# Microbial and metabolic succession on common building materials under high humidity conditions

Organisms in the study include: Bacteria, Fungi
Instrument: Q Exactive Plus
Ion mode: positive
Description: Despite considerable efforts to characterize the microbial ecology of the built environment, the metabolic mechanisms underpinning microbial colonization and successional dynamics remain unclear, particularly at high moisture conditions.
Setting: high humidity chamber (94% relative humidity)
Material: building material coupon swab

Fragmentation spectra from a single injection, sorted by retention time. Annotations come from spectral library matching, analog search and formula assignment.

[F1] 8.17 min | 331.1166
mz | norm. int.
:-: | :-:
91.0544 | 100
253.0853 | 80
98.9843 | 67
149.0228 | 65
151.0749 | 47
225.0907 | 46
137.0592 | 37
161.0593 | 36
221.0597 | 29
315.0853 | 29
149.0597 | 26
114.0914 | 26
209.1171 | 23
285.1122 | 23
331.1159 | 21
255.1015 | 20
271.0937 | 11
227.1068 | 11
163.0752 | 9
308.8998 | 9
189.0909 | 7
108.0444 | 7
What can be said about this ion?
C18H19O6+; most likely C18H18O6 as [M+H]+. No structure assigned. (p = 0.96).
Peak formulas, by exact mass: 91.0544: C7H7+; 137.0592: C8H9O2+ loss of C10H10O4; 149.0228: C8H5O3+ loss of C10H14O3; 149.0597: C9H9O2+ loss of C9H10O4; 151.0749: C9H11O2+ loss of C9H8O4; 161.0593: C10H9O2+ loss of C8H10O4; 163.0752: C10H11O2+ loss of C8H8O4; 189.0909: C12H13O2+ loss of C6H6O4; 221.0597: C15H9O2+ loss of C3H10O4; 225.0907: C15H13O2+ loss of C3H6O4; 227.1068: C15H15O2+ loss of C3H4O4; 253.0853: C16H13O3+ loss of C2H6O3; 255.1015: C16H15O3+ loss of C2H4O3; 285.1122: C17H17O4+ loss of CH2O2; 315.0853: C17H15O6+ loss of CH4; 331.1159: precursor
Possible structures for C18H18O6 [M+H]+ (probability): 3,4-bis(4-hydroxy-3-methoxyphenyl)oxolan-2-one, COc1cc(C2COC(=O)C2c2ccc(O)c(OC)c2)ccc1O: 0.11; Ficusal, COc1cc(C2Oc3c(OC)cc(C=O)cc3C2CO)ccc1O: 0.07; COc1cc(O)cc(C2Oc3c(OC)cc(C=O)cc3C2CO)c1: 0.05; something else: 0.77

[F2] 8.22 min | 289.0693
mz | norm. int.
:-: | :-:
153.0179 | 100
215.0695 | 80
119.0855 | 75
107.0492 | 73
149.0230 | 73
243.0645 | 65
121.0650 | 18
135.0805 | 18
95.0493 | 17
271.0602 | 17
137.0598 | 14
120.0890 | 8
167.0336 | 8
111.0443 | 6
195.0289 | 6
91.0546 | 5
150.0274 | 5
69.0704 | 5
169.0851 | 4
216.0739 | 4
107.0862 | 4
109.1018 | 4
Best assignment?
Level 3: C15H12O6 | [M+H]+ | Dihydrokaempferol or isomer | O=C1c2c(O)cc(O)cc2OC(c2ccc(O)cc2)C1O.
Peak formulas, by exact mass: 107.0492: C7H7O+ loss of C8H6O5; 149.0230: C8H5O3+ loss of C7H8O3; 153.0179: C7H5O4+ loss of C8H8O2; 167.0336: C8H7O4+ loss of C7H6O2; 195.0289: C9H7O5+ loss of C6H6O; 215.0695: C13H11O3+ loss of C2H2O3; 243.0645: C14H11O4+ loss of CH2O2; 271.0602: C15H11O5+ loss of H2O

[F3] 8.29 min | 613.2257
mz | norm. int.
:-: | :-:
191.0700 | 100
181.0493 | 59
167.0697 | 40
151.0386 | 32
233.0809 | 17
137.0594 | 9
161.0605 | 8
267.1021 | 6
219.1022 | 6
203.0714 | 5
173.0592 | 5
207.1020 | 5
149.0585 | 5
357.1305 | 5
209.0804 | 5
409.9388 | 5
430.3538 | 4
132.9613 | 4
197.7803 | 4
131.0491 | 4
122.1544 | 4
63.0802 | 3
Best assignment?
C32H37O12+; most likely C32H36O12 as [M+H]+. No structure assigned. (p = 0.92).
Peak formulas, by exact mass: 137.0594: C8H9O2+; 151.0386: C8H7O3+; 161.0605: C10H9O2+; 167.0697: C9H11O3+; 173.0592: C11H9O2+; 181.0493: C9H9O4+; 191.0700: C11H11O3+; 203.0714: C12H11O3+; 207.1020: C12H15O3+; 209.0804: C11H13O4+; 219.1022: C13H15O3+; 233.0809: C13H13O4+; 267.1021: C17H15O3+

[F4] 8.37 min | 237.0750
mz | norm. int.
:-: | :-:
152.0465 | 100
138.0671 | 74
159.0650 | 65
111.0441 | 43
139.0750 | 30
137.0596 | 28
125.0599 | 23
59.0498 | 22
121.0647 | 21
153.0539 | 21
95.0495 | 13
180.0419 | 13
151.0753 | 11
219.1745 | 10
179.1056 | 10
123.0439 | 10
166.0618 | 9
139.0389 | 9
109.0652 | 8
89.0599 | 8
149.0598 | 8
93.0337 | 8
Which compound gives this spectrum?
Composition C12H13O5+; not identified further. (p = 0.98).
Peak formulas, by exact mass: 59.0498: C3H7O+ loss of C9H6O4; 89.0599: C4H9O2+ loss of C8H4O3; 93.0337: C6H5O+ loss of C6H8O4; 95.0495: C6H7O+ loss of C6H6O4; 109.0652: C7H9O+ loss of C5H4O4; 111.0441: C6H7O2+ loss of C6H6O3; 121.0647: C8H9O+ loss of C4H4O4; 123.0439: C7H7O2+ loss of C5H6O3; 125.0599: C7H9O2+ loss of C5H4O3; 137.0596: C8H9O2+ loss of C4H4O3; 138.0671: C8H10O2+•; 139.0389: C7H7O3+ loss of C5H6O2; 139.0750: C8H11O2+ loss of C4H2O3; 149.0598: C9H9O2+ loss of C3H4O3; 151.0753: C9H11O2+ loss of C3H2O3; 152.0465: C8H8O3+•; 153.0539: C8H9O3+ loss of C4H4O2; 180.0419: C9H8O4+•

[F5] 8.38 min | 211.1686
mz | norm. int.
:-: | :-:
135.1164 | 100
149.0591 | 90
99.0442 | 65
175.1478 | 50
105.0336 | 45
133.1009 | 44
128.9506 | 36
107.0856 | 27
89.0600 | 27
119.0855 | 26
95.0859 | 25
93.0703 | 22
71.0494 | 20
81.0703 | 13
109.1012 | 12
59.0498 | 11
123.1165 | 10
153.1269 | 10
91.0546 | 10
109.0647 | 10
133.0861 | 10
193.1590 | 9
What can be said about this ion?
C13H23O2+; most likely C13H22O2 as [M+H]+. No structure assigned. (p = 0.90).
Peak formulas, by exact mass: 59.0498: C3H7O+ loss of C10H16O; 71.0494: C4H7O+ loss of C9H16O; 81.0703: C6H9+ loss of C7H14O2; 91.0546: C7H7+ loss of C6H16O2; 93.0703: C7H9+ loss of C6H14O2; 95.0859: C7H11+ loss of C6H12O2; 99.0442: C5H7O2+ loss of C8H16; 107.0856: C8H11+ loss of C5H12O2; 109.0647: C7H9O+ loss of C6H14O; 109.1012: C8H13+ loss of C5H10O2; 123.1165: C9H15+ loss of C4H8O2; 133.1009: C10H13+ loss of C3H10O2; 135.1164: C10H15+ loss of C3H8O2; 153.1269: C10H17O+ loss of C3H6O; 175.1478: C13H19+ loss of 2 H2O; 193.1590: C13H21O+ loss of H2O
Possible structures for C13H22O2 [M+H]+ (probability): 4-(4-hydroxy-2,6,6-trimethylcyclohexen-1-yl)butan-2-one, CC(=O)CCC1=C(C)CC(O)CC1(C)C: 0.10; C=C1CCC(O)C(C)(C)C1CCC(C)=O: 0.07; CC(=O)CCC1C2(C)CCC(O2)C1(C)C: 0.05; something else: 0.78

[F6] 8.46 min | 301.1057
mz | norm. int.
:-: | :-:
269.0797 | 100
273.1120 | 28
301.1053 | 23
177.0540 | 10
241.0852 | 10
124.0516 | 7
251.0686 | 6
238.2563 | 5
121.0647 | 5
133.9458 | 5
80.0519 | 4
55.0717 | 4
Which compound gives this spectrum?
Composition C17H17O5+; not identified further. (p = 0.99).
Peak formulas, by exact mass: 121.0647: C8H9O+ loss of C9H8O4; 177.0540: C10H9O3+ loss of C7H8O2; 241.0852: C15H13O3+ loss of C2H4O2; 251.0686: C16H11O3+ loss of CH6O2; 269.0797: C16H13O4+ loss of CH4O; 273.1120: C16H17O4+ loss of CO; 301.1053: precursor

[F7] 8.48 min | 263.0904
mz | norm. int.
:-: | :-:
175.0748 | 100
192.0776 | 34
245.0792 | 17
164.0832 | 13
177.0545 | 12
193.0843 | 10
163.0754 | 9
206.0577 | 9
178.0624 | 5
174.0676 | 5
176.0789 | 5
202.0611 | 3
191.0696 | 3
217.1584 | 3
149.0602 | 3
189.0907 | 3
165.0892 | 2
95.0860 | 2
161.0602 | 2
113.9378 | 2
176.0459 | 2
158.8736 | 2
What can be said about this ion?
C14H15O5+; most likely C14H14O5 as [M+H]+. No structure assigned. (p = 0.97).
Peak formulas, by exact mass: 163.0754: C10H11O2+ loss of C4H4O3; 164.0832: C10H12O2+•; 175.0748: C11H11O2+ loss of C3H4O3; 177.0545: C10H9O3+ loss of C4H6O2; 192.0776: C11H12O3+•; 245.0792: C14H13O4+ loss of H2O
Possible structures for C14H14O5 [M+H]+ (probability): 6,8-dimethoxy-3-(2-oxopropyl)isochromen-1-one, COc1cc(OC)c2c(=O)oc(CC(C)=O)cc2c1: 0.36; 1-acetyl-1-hydroxy-6,8-dimethoxynaphthalen-2-one, COc1cc2c(c(OC)c1)C(O)(C(C)=O)C(=O)C=C2: 0.06; something else: 0.58

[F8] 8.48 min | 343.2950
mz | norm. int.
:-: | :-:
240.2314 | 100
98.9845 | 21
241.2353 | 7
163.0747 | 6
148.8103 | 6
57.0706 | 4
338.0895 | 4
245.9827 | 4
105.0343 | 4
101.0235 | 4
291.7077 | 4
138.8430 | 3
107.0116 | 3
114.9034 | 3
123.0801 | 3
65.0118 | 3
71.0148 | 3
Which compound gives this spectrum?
Composition C19H39N2O3+; not identified further. (p = 1.00).
Peak formulas, by exact mass: 57.0706: C4H9+; 163.0747: C10H11O2+ loss of C9H28N2O; 240.2314: C15H30NO+ loss of C4H9NO2

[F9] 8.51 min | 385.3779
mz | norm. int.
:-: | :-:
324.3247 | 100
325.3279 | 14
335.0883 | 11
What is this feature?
Composition C23H49N2O2+; not identified further. (p = 0.92).
Peak formulas, by exact mass: 324.3247: C21H42NO+ loss of C2H7NO

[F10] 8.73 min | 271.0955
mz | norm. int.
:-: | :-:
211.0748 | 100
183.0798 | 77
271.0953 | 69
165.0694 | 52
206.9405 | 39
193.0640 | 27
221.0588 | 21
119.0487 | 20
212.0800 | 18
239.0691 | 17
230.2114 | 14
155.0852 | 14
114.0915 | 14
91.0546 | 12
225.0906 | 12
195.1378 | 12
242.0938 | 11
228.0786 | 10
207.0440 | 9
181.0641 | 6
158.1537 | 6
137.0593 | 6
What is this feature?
C16H15O4+; most likely C16H14O4 as [M+H]+. No structure assigned. (p = 0.76).
Peak formulas, by exact mass: 91.0546: C7H7+ loss of C9H8O4; 119.0487: C8H7O+ loss of C8H8O3; 137.0593: C8H9O2+ loss of C8H6O2; 155.0852: C12H11+ loss of C4H4O4; 165.0694: C13H9+ loss of C3H6O4; 181.0641: C13H9O+ loss of C3H6O3; 183.0798: C13H11O+ loss of C3H4O3; 193.0640: C14H9O+ loss of C2H6O3; 211.0748: C14H11O2+ loss of C2H4O2; 221.0588: C15H9O2+ loss of CH6O2; 225.0906: C15H13O2+ loss of CH2O2; 228.0786: C14H12O3+•; 239.0691: C15H11O3+ loss of CH4O; 242.0938: C15H14O3+•; 271.0953: precursor

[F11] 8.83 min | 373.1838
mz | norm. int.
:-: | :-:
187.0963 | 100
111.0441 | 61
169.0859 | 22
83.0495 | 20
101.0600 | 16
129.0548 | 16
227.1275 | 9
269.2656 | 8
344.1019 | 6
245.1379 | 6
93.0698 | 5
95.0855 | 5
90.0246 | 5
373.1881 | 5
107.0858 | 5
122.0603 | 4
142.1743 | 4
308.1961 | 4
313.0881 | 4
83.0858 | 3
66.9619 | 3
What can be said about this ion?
Composition C18H29O8+; not identified further. (p = 0.96).
Peak formulas, by exact mass: 83.0495: C5H7O+; 93.0698: C7H9+; 95.0855: C7H11+; 101.0600: C5H9O2+; 107.0858: C8H11+; 111.0441: C6H7O2+; 129.0548: C6H9O3+; 169.0859: C9H13O3+; 187.0963: C9H15O4+ loss of C9H14O4; 227.1275: C12H19O4+ loss of C6H10O4; 245.1379: C12H21O5+ loss of C6H8O3; 373.1881: precursor

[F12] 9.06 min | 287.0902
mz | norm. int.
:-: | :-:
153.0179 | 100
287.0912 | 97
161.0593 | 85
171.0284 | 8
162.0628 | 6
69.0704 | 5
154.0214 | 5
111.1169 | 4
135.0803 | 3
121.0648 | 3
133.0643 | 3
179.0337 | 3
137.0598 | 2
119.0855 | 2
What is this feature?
isosakuranetin, C16H14O5, [M+H]+, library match (level 2). SMILES c1c(O)cc2c(c1O)C(=O)CC(c1ccc(OC)cc1)O2.
Peak formulas, by exact mass: 121.0648: C8H9O+ loss of C8H6O4; 133.0643: C9H9O+ loss of C7H6O4; 135.0803: C9H11O+ loss of C7H4O4; 137.0598: C8H9O2+ loss of C8H6O3; 153.0179: C7H5O4+ loss of C9H10O; 161.0593: C10H9O2+ loss of C6H6O3; 171.0284: C7H7O5+ loss of C9H8; 179.0337: C9H7O4+ loss of C7H8O; 287.0912: precursor

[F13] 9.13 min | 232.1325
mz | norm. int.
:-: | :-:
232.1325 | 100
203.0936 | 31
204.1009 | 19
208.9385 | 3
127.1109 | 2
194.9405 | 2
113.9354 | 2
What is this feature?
C14H18NO2+; most likely C14H17NO2 as [M+H]+. No structure assigned. (p = 0.97).
Peak formulas, by exact mass: 127.1109: C8H15O+ loss of C6H3NO; 203.0936: C12H13NO2+•; 204.1009: C12H14NO2+ loss of C2H4; 232.1325: precursor
Possible structures for C14H17NO2 [M+H]+ (probability): 7-Diethylamino-4-methylcoumarin, CCN(CC)c1ccc2c(C)cc(=O)oc2c1: 0.29; something else: 0.71

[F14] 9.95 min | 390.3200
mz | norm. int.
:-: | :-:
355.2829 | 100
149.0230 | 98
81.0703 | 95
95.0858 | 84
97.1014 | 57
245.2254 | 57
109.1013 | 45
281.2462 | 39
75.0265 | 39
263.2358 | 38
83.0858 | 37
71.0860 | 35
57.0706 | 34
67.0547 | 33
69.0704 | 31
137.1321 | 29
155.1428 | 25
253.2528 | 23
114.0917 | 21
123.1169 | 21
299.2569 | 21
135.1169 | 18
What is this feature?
Composition C21H44NO5+; not identified further. (p = 1.00).
Peak formulas, by exact mass: 57.0706: C4H9+; 67.0547: C5H7+; 69.0704: C5H9+; 71.0860: C5H11+; 81.0703: C6H9+; 83.0858: C6H11+; 95.0858: C7H11+; 97.1014: C7H13+; 109.1013: C8H13+; 123.1169: C9H15+; 135.1169: C10H15+; 137.1321: C10H17+; 155.1428: C10H19O+; 245.2254: C18H29+ loss of C3H15NO5; 253.2528: C17H33O+ loss of C4H11NO4; 263.2358: C18H31O+ loss of C3H13NO4; 281.2462: C18H33O2+ loss of C3H11NO3; 299.2569: C18H35O3+ loss of C3H9NO2; 355.2829: C21H39O4+ loss of H2O + NH3

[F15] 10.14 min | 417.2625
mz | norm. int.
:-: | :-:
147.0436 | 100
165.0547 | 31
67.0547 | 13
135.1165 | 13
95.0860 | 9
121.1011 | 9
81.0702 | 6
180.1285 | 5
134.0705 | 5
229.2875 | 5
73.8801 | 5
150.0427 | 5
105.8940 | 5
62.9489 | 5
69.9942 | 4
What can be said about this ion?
Composition C25H37O5+; not identified further. (p = 1.00).
Peak formulas, by exact mass: 67.0547: C5H7+; 81.0702: C6H9+; 95.0860: C7H11+; 121.1011: C9H13+; 135.1165: C10H15+; 147.0436: C9H7O2+; 165.0547: C9H9O3+

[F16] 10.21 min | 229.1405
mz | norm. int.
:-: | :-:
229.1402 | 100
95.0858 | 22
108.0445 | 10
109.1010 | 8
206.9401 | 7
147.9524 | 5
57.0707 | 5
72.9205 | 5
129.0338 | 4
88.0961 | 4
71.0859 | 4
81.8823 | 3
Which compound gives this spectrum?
C10H22NaO4+; most likely C10H22O4 as [M+Na]+. No structure assigned. Another ion of the same compound would help confirm this. (p = 0.93).
Peak formulas, by exact mass: 57.0707: C4H9+ loss of C6H13NaO4; 71.0859: C5H11+ loss of C5H11NaO4; 95.0858: C7H11+ loss of C3H11NaO4; 109.1010: C8H13+ loss of C2H9NaO4; 229.1402: precursor

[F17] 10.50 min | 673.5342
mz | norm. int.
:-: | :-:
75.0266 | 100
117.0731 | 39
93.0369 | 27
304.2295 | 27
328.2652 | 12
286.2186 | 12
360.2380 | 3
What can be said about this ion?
Not annotated.

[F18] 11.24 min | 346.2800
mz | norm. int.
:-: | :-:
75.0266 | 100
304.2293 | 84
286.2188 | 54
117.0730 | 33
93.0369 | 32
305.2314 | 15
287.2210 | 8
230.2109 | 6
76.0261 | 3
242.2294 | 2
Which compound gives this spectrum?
No confident match or formula.

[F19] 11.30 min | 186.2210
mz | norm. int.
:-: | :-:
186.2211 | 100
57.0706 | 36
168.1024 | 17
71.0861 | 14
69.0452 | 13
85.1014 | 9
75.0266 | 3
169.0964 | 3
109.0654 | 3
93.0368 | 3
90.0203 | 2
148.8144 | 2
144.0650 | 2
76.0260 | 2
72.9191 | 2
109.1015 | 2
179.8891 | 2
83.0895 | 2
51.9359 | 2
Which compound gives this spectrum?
Composition C12H28N+; not identified further. (p = 1.00).
Peak formulas, by exact mass: 57.0706: C4H9+ loss of C8H19N; 71.0861: C5H11+ loss of C7H17N; 85.1014: C6H13+ loss of C6H15N; 186.2211: precursor

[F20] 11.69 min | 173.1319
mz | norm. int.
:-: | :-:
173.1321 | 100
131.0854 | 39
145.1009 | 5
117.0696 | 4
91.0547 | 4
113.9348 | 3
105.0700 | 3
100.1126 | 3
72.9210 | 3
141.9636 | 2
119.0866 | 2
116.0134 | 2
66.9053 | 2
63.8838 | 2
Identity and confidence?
Composition C13H17+; not identified further. (p = 0.99).
Peak formulas, by exact mass: 91.0547: C7H7+ loss of C6H10; 105.0700: C8H9+ loss of C5H8; 117.0696: C9H9+ loss of C4H8; 131.0854: C10H11+ loss of C3H6; 145.1009: C11H13+ loss of C2H4; 173.1321: precursor

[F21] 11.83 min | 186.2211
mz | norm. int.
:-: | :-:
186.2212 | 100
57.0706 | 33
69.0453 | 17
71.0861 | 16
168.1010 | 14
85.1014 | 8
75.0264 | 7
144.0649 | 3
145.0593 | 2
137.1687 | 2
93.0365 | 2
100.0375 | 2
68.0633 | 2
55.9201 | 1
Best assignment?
Composition C12H28N+; not identified further. Class: Organonitrogen compounds. (p = 1.00).
Peak formulas, by exact mass: 57.0706: C4H9+ loss of C8H19N; 71.0861: C5H11+ loss of C7H17N; 85.1014: C6H13+ loss of C6H15N; 186.2212: precursor

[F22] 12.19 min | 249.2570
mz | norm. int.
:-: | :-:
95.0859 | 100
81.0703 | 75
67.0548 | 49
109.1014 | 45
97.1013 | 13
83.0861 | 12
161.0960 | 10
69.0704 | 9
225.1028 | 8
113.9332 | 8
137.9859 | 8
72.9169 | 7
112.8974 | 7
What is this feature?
Composition C18H33+; not identified further. (p = 1.00).
Peak formulas, by exact mass: 67.0548: C5H7+ loss of C13H26; 69.0704: C5H9+ loss of C13H24; 81.0703: C6H9+ loss of C12H24; 83.0861: C6H11+ loss of C12H22; 95.0859: C7H11+ loss of C11H22; 97.1013: C7H13+ loss of C11H20; 109.1014: C8H13+ loss of C10H20

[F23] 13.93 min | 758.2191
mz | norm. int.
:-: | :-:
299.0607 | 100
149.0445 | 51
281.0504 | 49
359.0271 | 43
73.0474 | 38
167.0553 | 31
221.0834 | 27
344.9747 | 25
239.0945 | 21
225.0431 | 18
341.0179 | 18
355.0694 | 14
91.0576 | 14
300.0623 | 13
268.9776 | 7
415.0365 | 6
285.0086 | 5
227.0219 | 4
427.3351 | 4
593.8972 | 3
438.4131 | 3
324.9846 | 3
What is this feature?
No confident match or formula.

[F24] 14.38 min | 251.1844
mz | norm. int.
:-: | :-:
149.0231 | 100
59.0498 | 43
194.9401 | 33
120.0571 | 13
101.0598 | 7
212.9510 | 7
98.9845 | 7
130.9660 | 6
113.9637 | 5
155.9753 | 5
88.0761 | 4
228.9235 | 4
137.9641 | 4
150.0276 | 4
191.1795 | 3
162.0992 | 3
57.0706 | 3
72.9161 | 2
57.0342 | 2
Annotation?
Not annotated.

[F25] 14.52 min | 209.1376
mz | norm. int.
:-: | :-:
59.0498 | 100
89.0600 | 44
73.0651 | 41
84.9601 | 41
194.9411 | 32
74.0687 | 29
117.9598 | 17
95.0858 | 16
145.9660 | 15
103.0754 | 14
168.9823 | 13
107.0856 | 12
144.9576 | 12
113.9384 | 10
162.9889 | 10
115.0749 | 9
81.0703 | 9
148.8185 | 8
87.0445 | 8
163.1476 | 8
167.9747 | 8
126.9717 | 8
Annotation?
C9H21O5+; most likely C9H20O5 as [M+H]+. No structure assigned. (p = 0.95).
Peak formulas, by exact mass: 59.0498: C3H7O+ loss of C6H14O4; 73.0651: C4H9O+ loss of C5H12O4; 81.0703: C6H9+ loss of C3H12O5; 87.0445: C4H7O2+ loss of C5H14O3; 89.0600: C4H9O2+ loss of C5H12O3; 95.0858: C7H11+ loss of C2H10O5; 103.0754: C5H11O2+ loss of C4H10O3; 107.0856: C8H11+ loss of CH10O5; 115.0749: C6H11O2+ loss of C3H10O3
Possible structures for C9H20O5 [M+H]+ (probability): COCCOCCOCCOCCO: 0.47; 1-(2-methoxyethoxy)-3-(2-methoxyethylperoxy)propane, COCCOCCCOOCCOC: 0.05; something else: 0.48
